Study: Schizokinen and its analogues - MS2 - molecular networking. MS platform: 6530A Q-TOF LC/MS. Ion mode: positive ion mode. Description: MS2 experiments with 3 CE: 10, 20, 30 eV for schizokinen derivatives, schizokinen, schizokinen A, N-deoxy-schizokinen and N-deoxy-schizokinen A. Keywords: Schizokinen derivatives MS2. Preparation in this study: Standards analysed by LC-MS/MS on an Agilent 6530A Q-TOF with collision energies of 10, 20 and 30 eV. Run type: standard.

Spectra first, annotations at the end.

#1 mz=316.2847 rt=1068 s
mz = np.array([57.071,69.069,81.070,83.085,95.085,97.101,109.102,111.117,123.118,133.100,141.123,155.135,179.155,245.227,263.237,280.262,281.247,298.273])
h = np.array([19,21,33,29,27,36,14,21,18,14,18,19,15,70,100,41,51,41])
assignment = ["C4H9+","C5H9+","C6H9+","C6H11+","C7H11+","C7H13+","C8H13+","C8H15+","","C10H13+","","","","","C18H31O+ (loss of 2 H2O + NH3)","C18H34NO+ (loss of 2 H2O)","C18H33O2+ (loss of H2O + NH3)","C18H36NO2+ (loss of H2O)"]
#2 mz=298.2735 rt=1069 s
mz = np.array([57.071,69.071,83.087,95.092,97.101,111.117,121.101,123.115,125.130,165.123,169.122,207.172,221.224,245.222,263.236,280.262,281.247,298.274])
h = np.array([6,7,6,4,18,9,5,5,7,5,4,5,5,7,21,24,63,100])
assignment = ["","","","","C7H13+","C8H15+","C9H13+","","","","C10H17O2+","","","","C18H31O+ (loss of H2O + NH3)","C18H34NO+ (loss of H2O)","C18H33O2+ (loss of NH3)","precursor"]
#3 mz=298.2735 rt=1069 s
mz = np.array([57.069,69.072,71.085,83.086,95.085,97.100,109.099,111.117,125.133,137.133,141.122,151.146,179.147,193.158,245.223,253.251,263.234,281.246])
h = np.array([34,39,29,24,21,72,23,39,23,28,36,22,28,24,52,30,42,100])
assignment = ["C4H9+","","C5H11+","C6H11+","C7H11+","C7H13+","","C8H15+","C9H17+","","","","","","","C17H33O+ (loss of CH3NO)","","C18H33O2+ (loss of NH3)"]
#4 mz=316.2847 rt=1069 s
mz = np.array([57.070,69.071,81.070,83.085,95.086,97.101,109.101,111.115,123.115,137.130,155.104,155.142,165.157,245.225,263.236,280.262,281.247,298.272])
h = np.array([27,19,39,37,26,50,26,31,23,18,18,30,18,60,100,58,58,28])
assignment = ["C4H9+","","C6H9+","C6H11+","C7H11+","C7H13+","C8H13+","C8H15+","","","","C10H19O+","","C18H29+ (loss of H9NO3)","C18H31O+ (loss of 2 H2O + NH3)","C18H34NO+ (loss of 2 H2O)","C18H33O2+ (loss of H2O + NH3)","C18H36NO2+ (loss of H2O)"]
#5 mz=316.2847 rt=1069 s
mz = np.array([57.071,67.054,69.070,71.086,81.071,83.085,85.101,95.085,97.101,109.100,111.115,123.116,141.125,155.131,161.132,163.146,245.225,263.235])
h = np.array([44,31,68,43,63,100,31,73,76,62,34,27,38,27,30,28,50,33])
assignment = ["","C5H7+","C5H9+","C5H11+","","C6H11+","C6H13+","C7H11+","C7H13+","C8H13+","","C9H15+","","","C12H17+","","C18H29+ (loss of H9NO3)","C18H31O+ (loss of 2 H2O + NH3)"]
#6 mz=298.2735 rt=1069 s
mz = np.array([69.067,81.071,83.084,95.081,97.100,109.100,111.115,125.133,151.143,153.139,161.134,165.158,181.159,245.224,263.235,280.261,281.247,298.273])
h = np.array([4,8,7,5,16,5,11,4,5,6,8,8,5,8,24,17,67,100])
assignment = ["","","","","C7H13+","C8H13+","","","","","","","C12H21O+","C18H29+ (loss of 2 H2O + NH3)","C18H31O+ (loss of H2O + NH3)","C18H34NO+ (loss of H2O)","C18H33O2+ (loss of NH3)","precursor"]
#7 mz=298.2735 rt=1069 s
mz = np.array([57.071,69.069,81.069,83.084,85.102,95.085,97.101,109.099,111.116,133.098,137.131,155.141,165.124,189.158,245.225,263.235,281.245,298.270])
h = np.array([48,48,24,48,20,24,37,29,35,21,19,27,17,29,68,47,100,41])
assignment = ["","C5H9+","C6H9+","","C6H13+","C7H11+","C7H13+","","C8H15+","","C10H17+","C10H19O+","","","C18H29+ (loss of 2 H2O + NH3)","C18H31O+ (loss of H2O + NH3)","C18H33O2+ (loss of NH3)","precursor"]
#8 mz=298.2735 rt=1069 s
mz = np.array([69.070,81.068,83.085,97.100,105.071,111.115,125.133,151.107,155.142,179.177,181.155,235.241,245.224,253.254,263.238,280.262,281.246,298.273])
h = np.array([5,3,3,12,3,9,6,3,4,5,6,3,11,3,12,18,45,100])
assignment = ["C5H9+","","C6H11+","C7H13+","","","C9H17+","","C10H19O+","","","C17H31+ (loss of CH5NO2)","C18H29+ (loss of 2 H2O + NH3)","","","C18H34NO+ (loss of H2O)","C18H33O2+ (loss of NH3)","precursor"]
#9 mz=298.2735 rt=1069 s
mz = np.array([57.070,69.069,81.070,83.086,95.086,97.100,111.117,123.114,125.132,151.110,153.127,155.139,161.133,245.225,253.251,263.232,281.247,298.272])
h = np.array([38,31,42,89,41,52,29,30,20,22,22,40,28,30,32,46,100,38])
assignment = ["C4H9+","C5H9+","C6H9+","","C7H11+","C7H13+","C8H15+","","C9H17+","C10H15O+","C10H17O+","","","C18H29+ (loss of 2 H2O + NH3)","C17H33O+ (loss of CH3NO)","","C18H33O2+ (loss of NH3)","precursor"]
#10 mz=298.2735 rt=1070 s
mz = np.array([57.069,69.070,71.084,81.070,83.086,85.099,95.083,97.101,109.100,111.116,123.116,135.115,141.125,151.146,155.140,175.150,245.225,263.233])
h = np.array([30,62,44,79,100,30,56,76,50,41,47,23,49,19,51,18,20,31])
assignment = ["C4H9+","C5H9+","","C6H9+","C6H11+","","","C7H13+","C8H13+","C8H15+","C9H15+","","","","","","C18H29+ (loss of 2 H2O + NH3)",""]
#11 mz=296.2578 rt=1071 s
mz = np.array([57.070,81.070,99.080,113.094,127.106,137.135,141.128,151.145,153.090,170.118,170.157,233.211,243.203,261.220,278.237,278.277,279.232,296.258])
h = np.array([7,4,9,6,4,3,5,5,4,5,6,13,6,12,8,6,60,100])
assignment = ["C4H9+","C6H9+","C6H11O+","","","","","","C9H13O2+","","","","","C18H29O+ (loss of H2O + NH3)","","","C18H31O2+ (loss of NH3)","precursor"]
#12 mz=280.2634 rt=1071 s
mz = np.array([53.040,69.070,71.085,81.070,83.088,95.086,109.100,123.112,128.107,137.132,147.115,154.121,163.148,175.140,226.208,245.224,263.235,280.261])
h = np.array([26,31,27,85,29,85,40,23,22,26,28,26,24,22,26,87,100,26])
assignment = ["","C5H9+","C5H11+","C6H9+","","C7H11+","C8H13+","","","C10H17+","C11H15+","","C12H19+","","","C18H29+ (loss of H2O + NH3)","C18H31O+ (loss of NH3)","precursor"]
#13 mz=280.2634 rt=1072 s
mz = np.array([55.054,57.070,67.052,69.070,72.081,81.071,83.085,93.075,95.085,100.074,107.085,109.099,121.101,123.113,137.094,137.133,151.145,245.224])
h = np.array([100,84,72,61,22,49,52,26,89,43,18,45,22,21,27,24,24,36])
assignment = ["C4H7+","C4H9+","","C5H9+","C4H10N+","","C6H11+","","C7H11+","","C8H11+","","C9H13+","","","C10H17+","","C18H29+ (loss of H2O + NH3)"]
#14 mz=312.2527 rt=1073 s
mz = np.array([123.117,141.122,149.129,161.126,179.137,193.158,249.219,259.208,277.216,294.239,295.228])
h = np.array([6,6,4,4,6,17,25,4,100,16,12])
assignment = ["C9H15+","","","","","C13H21O+","C17H29O+ (loss of CH5NO2)","","C18H29O2+ (loss of H2O + NH3)","",""]
#15 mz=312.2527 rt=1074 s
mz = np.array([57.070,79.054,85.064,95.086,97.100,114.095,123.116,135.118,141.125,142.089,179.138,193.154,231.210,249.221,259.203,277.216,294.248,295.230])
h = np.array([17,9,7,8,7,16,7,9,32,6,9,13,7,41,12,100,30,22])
assignment = ["C4H9+","C6H7+","C5H9O+","C7H11+","C7H13+","","C9H15+","","","","","","C17H27+ (loss of CH7NO3)","C17H29O+ (loss of CH5NO2)","","C18H29O2+ (loss of H2O + NH3)","",""]
#16 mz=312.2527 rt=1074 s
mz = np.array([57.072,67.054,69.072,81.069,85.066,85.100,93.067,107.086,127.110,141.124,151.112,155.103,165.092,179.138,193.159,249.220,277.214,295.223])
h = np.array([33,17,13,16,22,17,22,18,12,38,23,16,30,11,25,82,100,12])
assignment = ["","C5H7+","","C6H9+","","C6H13+","","","","","C10H15O+","","","","","C17H29O+ (loss of CH5NO2)","C18H29O2+ (loss of H2O + NH3)",""]
#17 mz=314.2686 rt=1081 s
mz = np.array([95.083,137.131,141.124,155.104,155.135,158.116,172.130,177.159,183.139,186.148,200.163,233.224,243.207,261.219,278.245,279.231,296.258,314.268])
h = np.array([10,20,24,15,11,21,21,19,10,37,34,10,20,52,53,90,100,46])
assignment = ["","","","","","C8H16NO2+","","","","C10H20NO2+","C11H22NO2+","C17H29+ (loss of CH7NO3)","","C18H29O+ (loss of 2 H2O + NH3)","","C18H31O2+ (loss of H2O + NH3)","C18H34NO2+ (loss of H2O)","precursor"]
#18 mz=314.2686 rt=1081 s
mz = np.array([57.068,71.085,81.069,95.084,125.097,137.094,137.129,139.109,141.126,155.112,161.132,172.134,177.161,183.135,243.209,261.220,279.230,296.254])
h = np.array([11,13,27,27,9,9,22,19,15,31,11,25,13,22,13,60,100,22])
assignment = ["","C5H11+","C6H9+","","","","","","C9H17O+","","C12H17+","","","","C18H27+ (loss of H9NO3)","C18H29O+ (loss of 2 H2O + NH3)","C18H31O2+ (loss of H2O + NH3)",""]
#19 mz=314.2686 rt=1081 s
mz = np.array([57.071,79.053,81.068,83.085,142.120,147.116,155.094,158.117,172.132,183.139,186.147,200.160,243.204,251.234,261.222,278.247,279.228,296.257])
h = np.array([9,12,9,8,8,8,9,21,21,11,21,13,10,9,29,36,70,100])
assignment = ["","C6H7+","","C6H11+","","C11H15+","","C8H16NO2+","C9H18NO2+","","C10H20NO2+","","","","","C18H32NO+ (loss of 2 H2O)","","C18H34NO2+ (loss of H2O)"]
#20 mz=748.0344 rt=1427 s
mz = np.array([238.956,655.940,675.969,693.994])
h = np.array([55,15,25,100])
assignment = ["C4FN2O9+","","",""]
#21 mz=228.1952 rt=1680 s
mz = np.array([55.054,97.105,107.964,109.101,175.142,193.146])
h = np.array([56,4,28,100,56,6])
assignment = ["C4H7+","","","C8H13+","",""]
#22 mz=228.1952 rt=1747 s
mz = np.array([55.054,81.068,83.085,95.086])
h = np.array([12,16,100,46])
assignment = ["C4H7+","","C6H11+","C7H11+"]

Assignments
1 (316.2847): Composition C18H38NO3+; not identified further.
2 (298.2735): Composition C18H36NO2+; not identified further.
3 (298.2735): Composition C18H36NO2+; not identified further. Class: Fatty Acyls.
Chance of each structure for C18H35NO2 [M+H]+: CCCCCCCCCC(=O)CCCCCCCC(N)=O (in silico) 0.13 | 10-oxooctadecanamide, CCCCCCCCC(=O)CCCCCCCCC(N)=O 0.03 | other 0.84
4 (316.2847): Composition C18H38NO3+; not identified further.
5 (316.2847): Composition C18H38NO3+; not identified further.
Chance of each structure for C18H34O3 [M+NH4]+: FA 18:1+1O, CCCCCCCCC1OC1CCCCCCCC(=O)O 0.48 | other 0.52
6 (298.2735): Composition C18H36NO2+; not identified further.
7 (298.2735): Composition C18H36NO2+; not identified further.
8 (298.2735): Composition C18H36NO2+; not identified further.
9 (298.2735): Composition C18H36NO2+; not identified further.
10 (298.2735): Composition C18H36NO2+; not identified further.
11 (296.2578): Composition C18H34NO2+; not identified further.
12 (280.2634): Composition C18H34NO+; not identified further.
13 (280.2634): Composition C18H34NO+; not identified further.
14 (312.2527): Composition C18H34NO3+; not identified further.
15 (312.2527): Composition C18H34NO3+; not identified further.
16 (312.2527): Composition C18H34NO3+; not identified further.
17 (314.2686): Composition C18H36NO3+; not identified further.
18 (314.2686): Composition C18H36NO3+; not identified further.
19 (314.2686): Composition C18H36NO3+; not identified further.
20 (748.0344): Ion C21H15FN9O21+; neutral C21H14FN9O21, RDBE 19; structure open.
21 (228.1952): Composition C13H26NO2+; not identified further.
22 (228.1952): Composition C13H26NO2+; not identified further.
